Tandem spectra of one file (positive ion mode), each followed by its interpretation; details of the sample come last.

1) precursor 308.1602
+++ [> 30 %]: 84.081 [C5H10N+]	120.081 [C8H10N+ loss of C7H12N2O4]	144.066 [C6H10NO3+ loss of C9H12N2O]	161.092 [C6H13N2O3+ loss of C9H9NO]. ++ [10–30 %]: 85.085	308.163 [precursor]. + [≤ 10 %]: 84.045 [C4H6NO+]	85.029	121.084	131.049	145.069	146.060 [C9H8NO+ loss of C6H14N2O3]	147.044 [C9H7O2+ loss of C6H15N3O2]	161.061	162.096	165.102	177.055	291.133 [C15H19N2O4+ loss of NH3].
Call: Ion C15H22N3O4+, likely [M+H]+ of C15H21N3O4; structure open. Likely class: Carboxylic acids and derivatives. Estimated probability 0.99. Elutes at 1.6 min.
Structure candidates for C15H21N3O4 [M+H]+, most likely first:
  COC(=O)C(CCC(N)=O)NC(=O)C(N)Cc1ccccc1 (in silico), p=0.20
  something else, p=0.80

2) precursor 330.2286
+++ [> 30 %]: 116.107 [C6H14NO+]	330.227 [precursor]. ++ [10–30 %]: 123.117 [C9H15+]	130.086 [C6H12NO2+]	169.084	268.013. + [≤ 10 %]: 76.076 [C3H10NO+]	81.070 [C6H9+]	84.081 [C5H10N+]	84.960	86.097	115.039 [C5H7O3+]	117.110	142.123	173.128	185.042	203.053	209.000	250.002	285.087	286.023	315.086.
Call: Ion C17H32NO5+, likely [M+H]+ of C17H31NO5; structure open. Likely class: Fatty Acyls. Estimated probability 0.91. Elutes at 2.1 min.
Structure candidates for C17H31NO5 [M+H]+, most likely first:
  COCCN1C(C)(C)CC(OC(=O)CCCC(=O)O)CC1(C)C (in silico), p=0.09
  COCCN1C(C)(C)CC(OC(=O)CCC(=O)OC)CC1(C)C (in silico), p=0.06
  something else, p=0.85

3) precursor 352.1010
+++ [> 30 %]: 352.100 [precursor]. ++ [10–30 %]: 162.055 [C9H8NO2+ loss of C5H11NaO6]. + [≤ 10 %]: 81.034 [C5H5O+]	85.028 [C4H5O2+]	90.056 [C3H8NO2+]	97.029 [C5H5O2+]	109.028 [C6H5O2+]	127.039 [C6H7O3+]	146.060 [C9H8NO+]	163.061	174.055 [C10H8NO2+ loss of C4H11NaO6]	185.042 [C6H10NaO5+ loss of C8H9NO3]	190.049 [C8H9NNaO3+ loss of C6H10O5]	192.066 [C10H10NO3+ loss of C4H9NaO5]	208.063	220.118	334.090 [C14H17NNaO7+ loss of H2O].
Call: Ion C14H19NNaO8+, likely [M+Na]+ of C14H19NO8; structure open. Likely class: Organooxygen compounds. This ion alone may not settle the call. Estimated probability 0.93. Elutes at 1.1 min.

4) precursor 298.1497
+++ [> 30 %]: 101.060 [C5H9O2+ loss of C6H15NO6]	119.070 [C5H11O3+ loss of C6H13NO5]. ++ [10–30 %]: 85.029 [C4H5O2+]. + [≤ 10 %]: 83.087	86.097	87.101	97.028 [C5H5O2+]	102.063	107.050	109.030	120.044	120.074	127.039 [C6H7O3+ loss of C5H17NO5]	136.041	136.077	138.055	145.050 [C6H9O4+ loss of C5H15NO4]	157.015	233.027	236.070.
Call: Ion C11H24NO8+, likely [M+NH4]+ of C11H20O8; structure open. Estimated probability 0.99. Elutes at 0.7 min.
Structure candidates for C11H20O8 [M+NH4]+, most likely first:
  COC(=O)CCCOC1OC(CO)C(O)C(O)C1O, p=0.07
  O=C(O)CCCCOC1OC(CO)C(O)C(O)C1O (in silico), p=0.04
  something else, p=0.89

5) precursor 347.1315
+++ [> 30 %]: 301.125 [C12H22NaO7+ loss of CH2O2]	347.131 [precursor]. ++ [10–30 %]: 185.078 [C7H14NaO4+ loss of C6H10O5]	203.053 [C6H12NaO6+ loss of C7H12O3]. + [≤ 10 %]: 85.029 [C4H5O2+]	86.097	97.029 [C5H5O2+]	102.092	167.070 [C9H11O3+ loss of C4H13NaO6]	168.029	169.052	185.042 [C6H10NaO5+ loss of C7H14O4]	186.019	186.084	201.126	215.142	226.021	285.130 [C12H22NaO6+ loss of CH2O3]	301.093	302.128	303.101	330.086.
Call: Ion C13H24NaO9+, likely [M+Na]+ of C13H24O9; structure open. Estimated probability 0.97. Elutes at 1.0 min.

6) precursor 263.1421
+++ [> 30 %]: 104.053 [C4H10NS+ loss of C7H13NO3]	164.074 [C6H14NO2S+ loss of C5H9NO]. ++ [10–30 %]: 147.047 [C6H11O2S+ loss of C5H12N2O]. + [≤ 10 %]: 116.071 [C5H10NO2+ loss of C6H13NOS]	120.081	155.118 [C8H15N2O+ loss of C3H8O2S]	165.077	166.070	203.121	215.139	263.142 [precursor].
Call: Ion C11H23N2O3S+, likely [M+H]+ of C11H22N2O3S; structure open. Likely class: Carboxylic acids and derivatives. Estimated probability 0.99. Elutes at 1.8 min.
Structure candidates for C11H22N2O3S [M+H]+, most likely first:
  COC(=O)C(CCSC)NC(=O)C(N)C(C)C (in silico), p=0.19
  something else, p=0.81

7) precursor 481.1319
+++ [> 30 %]: 437.142 [C19H26NaO10+ loss of CO2]	481.132 [precursor]. ++ [10–30 %]: 232.071 [C11H13NaO4+•]	233.078 [C11H14NaO4+]	438.145. + [≤ 10 %]: 85.028	86.096	110.071	127.039	156.077	167.031	177.055	215.068 [C11H12NaO3+]	227.053 [C8H12NaO6+]	234.081	271.042 [C9H12NaO8+]	284.043	395.131 [C17H24NaO9+ loss of C3H2O3]	396.135	406.123	419.132 [C19H24NaO9+ loss of CH2O3]	439.151.
Call: Ion C20H26NaO12+, likely [M+Na]+ of C20H26O12; structure open. Likely class: Organooxygen compounds. Estimated probability 0.98. Elutes at 2.0 min.
Structure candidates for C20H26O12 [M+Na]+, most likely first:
  COc1cc(C=CCO)cc(OC)c1OC1OC(COC(=O)CC(=O)O)C(O)C(O)C1O (in silico), p=0.19
  something else, p=0.81

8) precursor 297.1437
+++ [> 30 %]: 88.076 [C4H10NO+]	101.060 [C5H9O2+ loss of C9H12N2O3]. ++ [10–30 %]: 119.070 [C5H11O3+ loss of C9H10N2O2]	297.144 [precursor]. + [≤ 10 %]: 83.049	85.029 [C4H5O2+]	89.079	97.028	98.060	107.049 [C7H7O+ loss of C7H14N2O4]	127.039	145.050 [C6H9O4+ loss of C8H12N2O]	234.113	262.107	276.076	279.133	280.117.
Call: Best ion formula, uncertain: C14H21N2O5+. This ion alone may not settle the call. Estimated probability 0.56. Elutes at 0.6 min.

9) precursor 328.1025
+++ [> 30 %]: 148.039 [C8H6NO2+ loss of C6H12O6]. ++ [10–30 %]: 120.044 [C7H6NO+]	166.050 [C8H8NO3+ loss of C6H10O5]. + [≤ 10 %]: 85.029 [C4H5O2+]	86.097	149.043	167.053	168.029.
Call: Level 3: related to the [M+H]+ ion of 2-phenyl-2-[(2S,3R,4S,5S,6R)-3,4,5-trihydroxy-6-(hydroxymethyl)oxan-2-yl]oxyacetamide, NC(=O)C(OC1OC(CO)C(O)C(O)C1O)c1ccccc1, with +O -H2 (+13.9793 Da). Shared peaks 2, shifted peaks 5. So [M+H]+ of C14H17NO8. Probably CH2 oxidized to a carbonyl; the site is not known. The link is tentative. Elutes at 1.7 min.

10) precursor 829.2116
+++ [> 30 %]: 185.042 [C6H10NaO5+]	231.048 [C7H12NaO7+]	426.101 [C16H21NNaO11+]. ++ [10–30 %]: 191.055 [C7H11O6+]	203.053 [C6H12NaO6+]	427.105. + [≤ 10 %]: 109.030	127.040	162.055 [C9H8NO2+]	166.050 [C8H8NO3+]	186.046	190.049 [C10H8NO3+]	196.063	208.064	218.043	232.055	246.037	266.982	296.998	409.097	428.112	525.097.
Call: Composition C32H42N2NaO22+; not identified further. This ion alone may not settle the call. Estimated probability 0.91. Elutes at 2.0 min.

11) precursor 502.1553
+++ [> 30 %]: 162.055 [C9H8NO2+]	190.050 [C10H8NO3+]	208.061 [C10H10NO4+]. ++ [10–30 %]: 177.055 [C10H9O3+]	209.064	370.114 [C16H20NO9+ loss of C5H8O4]. + [≤ 10 %]: 85.029 [C4H5O2+]	97.029 [C5H5O2+]	127.040	140.070 [C7H10NO2+]	145.051	163.059	191.056	204.068	371.125	447.352.
Call: Ion C21H28NO13+, likely [M+H]+ of C21H27NO13; structure open. Likely class: Indoles and derivatives. Estimated probability 0.99. Elutes at 1.7 min.

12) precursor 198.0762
+++ [> 30 %]: 140.071 [C7H10NO2+ loss of C2H2O2]. ++ [10–30 %]: 123.044 [C7H7O2+ loss of C2H5NO2]	128.951	198.076 [precursor]. + [≤ 10 %]: 86.097	88.968	100.076	122.060 [C7H8NO+ loss of C2H4O3]	125.003	125.047	135.946	138.055	141.074	146.961	150.055 [C8H8NO2+ loss of CH4O2]	152.071	153.956	158.003	158.961	170.093	174.985	180.066.
Call: Ion C9H12NO4+, likely [M+H]+ of C9H11NO4; structure open. Estimated probability 0.95. Elutes at 1.5 min.
Structure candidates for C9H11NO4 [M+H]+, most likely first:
  2-hydroxy-N-(2-hydroxy-4-methoxyphenyl)acetamide, COc1ccc(NC(=O)CO)c(O)c1, p=0.16
  COc1ccc(O)c(NC(=O)CO)c1 (in silico), p=0.03
  something else, p=0.81

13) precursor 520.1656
+++ [> 30 %]: 178.050 [C9H8NO3+]. ++ [10–30 %]: 131.049 [C9H7O+]	150.055 [C8H8NO2+]	163.075 [C10H11O2+]	179.054	196.061 [C9H10NO4+]. + [≤ 10 %]: 85.028 [C4H5O2+]	97.029 [C5H5O2+]	103.055	109.028	110.060 [C6H8NO+]	127.039 [C6H7O3+]	134.062	145.050 [C6H9O4+]	147.046	151.061	152.071	197.067	254.106	358.119	447.356.
Call: Composition C21H30NO14+; not identified further. Estimated probability 1.00. Elutes at 1.8 min.

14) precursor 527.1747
+++ [> 30 %]: 527.173 [precursor]. ++ [10–30 %]: 131.049 [C9H7O+]	170.021 [C7H6O5+•]	185.060 [C12H9O2+]	350.085 [C13H18O11+•]. + [≤ 10 %]: 86.097	103.055 [C8H7+]	118.088	132.054	140.070	144.067	152.005	158.118	161.094 [C9H14NaO+]	163.077	185.044 [C8H9O5+]	188.034	203.055 [C8H11O6+]	204.126	347.100	349.132 [C11H25O12+ loss of C11H7NaO]	443.531.
Call: Ion C22H32NaO13+, likely [M+Na]+ of C22H32O13; structure open. Estimated probability 0.96. Elutes at 1.4 min.

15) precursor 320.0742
+++ [> 30 %]: 320.074 [precursor]. ++ [10–30 %]: 160.037 [C7H7NNaO2+ loss of C6H8O5]	185.042 [C6H10NaO5+ loss of C7H5NO2]. + [≤ 10 %]: 85.029 [C4H5O2+]	86.097 [C5H12N+]	97.030	102.056 [C4H8NO2+]	104.054	127.040	142.034 [C2H8NO6+ loss of C11H7NaO]	142.088	143.033	146.062	147.078 [C8H12NaO+ loss of C5H3NO6]	158.101	170.029	202.050 [C11H8NO3+ loss of C2H7NaO4]	203.123	219.021	237.032	279.042	279.079.
Call: Composition C13H15NNaO7+; not identified further. This ion alone may not settle the call. Estimated probability 0.95. Elutes at 1.4 min.

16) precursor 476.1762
+++ [> 30 %]: 161.060 [C10H9O2+]	193.086 [C11H13O3+]. ++ [10–30 %]: 85.029 [C4H5O2+]	105.070 [C8H9+]	127.039 [C6H7O3+]	133.065 [C9H9O+]	162.064. + [≤ 10 %]: 81.034	97.029 [C5H5O2+]	99.044	105.018	108.044	109.028 [C6H5O2+]	126.055	134.068	145.049 [C6H9O4+]	159.029	177.055 [C10H9O3+]	193.050	194.089	250.082	447.347.
Call: Ion C20H30NO12+, likely [M+NH4]+ of C20H26O12; structure open. Likely class: Organooxygen compounds. Estimated probability 0.99. Elutes at 2.0 min.
Structure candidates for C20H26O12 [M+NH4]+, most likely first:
  COc1cc(C=CCO)cc(OC)c1OC1OC(COC(=O)CC(=O)O)C(O)C(O)C1O (in silico), p=0.20
  something else, p=0.80

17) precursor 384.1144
+++ [> 30 %]: 252.073 [C9H10N5O4+ (piece *n1cnc2c(NC(CC(=O)O)C(=O)O)ncnc21)]. ++ [10–30 %]: 162.077 [C7H8N5+]	253.076	384.115 [precursor]. + [≤ 10 %]: 93.055	136.062 [C5H6N5+ protonated adenine]	188.057 [C8H6N5O+ loss of C6H12O7]	192.052 [C7H6N5O2+ loss of C7H12O6]	206.067	234.062.
Call: Level 2: S-N6-succinyladenosine | C14H17N5O8 | [M+H]+ | O=C(O)CC(Nc1ncnc2c1ncn2C1OC(CO)C(O)C1O)C(=O)O Isomers are not excluded. Belongs to Nucleosides, nucleotides, and analogues > Purine nucleosides. Elutes at 0.7 min.

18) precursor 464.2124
+++ [> 30 %]: 105.070 [C8H9+]. ++ [10–30 %]: 85.029 [C4H5O2+]	106.073. + [≤ 10 %]: 97.028 [C5H5O2+]	127.039 [C6H7O3+]	145.050 [C6H9O4+].
Call: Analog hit: Benzyl gentiobioside | OCC1OC(OCC2OC(OCc3ccccc3)C(O)C(O)C2O)C(O)C(O)C1O | [M+NH4]+ | delta +14.0157 | +CH2. (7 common, 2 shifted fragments) So [M+NH4]+ of C20H30O11. The formula is firmer than the structure. Elutes at 2.1 min.

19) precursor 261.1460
+++ [> 30 %]: 86.097 [C5H12N+ loss of C6H9NO5]. ++ [10–30 %]: 148.060 [C5H10NO4+ loss of C6H11NO]. + [≤ 10 %]: 87.100	102.055 [C4H8NO2+ loss of C7H13NO3]	132.102	143.120	237.909.
Call: Tentative: Leu-Glu (C11H20N2O5, [M+H]+), CC(C)CC(N)C(=O)NC(CCC(=O)O)C(=O)O, or a close isomer. The isomer Isoleucylglutamate (CCC(C)C(N)C(=O)NC(CCC(=O)O)C(=O)O) fits about as well. Belongs to Organic acids and derivatives > Carboxylic acids and derivatives. Elutes at 0.9 min.

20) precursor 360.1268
+++ [> 30 %]: 131.049 [C9H7O+]	140.071 [C7H10NO2+]	198.076 [C9H12NO4+ loss of C6H10O5]. ++ [10–30 %]: 85.028 [C4H5O2+]	127.039 [C6H7O3+]	163.075 [C10H11O2+ loss of C5H11NO7]	199.079. + [≤ 10 %]: 86.096 [C5H12N+]	97.028 [C5H5O2+]	103.054 [C8H7+]	109.028	122.060 [C7H8NO+]	123.044 [C7H7O2+]	132.052	141.074	145.050 [C6H9O4+]	150.055	152.071	164.034	164.079	172.108	180.065.
Call: Ion C15H22NO9+, likely [M+H]+ of C15H21NO9; structure open. Estimated probability 0.99. Elutes at 1.5 min.

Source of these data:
Organism or sample type: Zea mays with Bacillus subtilis
Mass spectrometer: Q-Exactive
Preparation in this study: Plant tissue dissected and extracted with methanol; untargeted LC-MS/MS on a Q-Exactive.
Treatment: Bacillus subtilis inoculation
Material: corn plant tissue
Extract: methanol
Data set: Corn-Bacillus Interaction V
